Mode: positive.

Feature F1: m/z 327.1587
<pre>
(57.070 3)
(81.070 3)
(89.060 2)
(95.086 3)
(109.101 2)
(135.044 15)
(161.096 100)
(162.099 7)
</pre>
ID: The ion is C20H23O4+. Eluted at 7.0 min.
Peak assignments: m/z 135.044 C8H7O2+ loss of C12H16O2; m/z 161.096 C11H13O+ loss of C9H10O3

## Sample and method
Source given for the study: built environment
Acquired on: Q Exactive
Sample: material: plastic surface swab; extract: 50% ethanol; setting: research building; surface location: elevator_DoorClose; method: C18 positive ESI Q Exactive Plus
Project: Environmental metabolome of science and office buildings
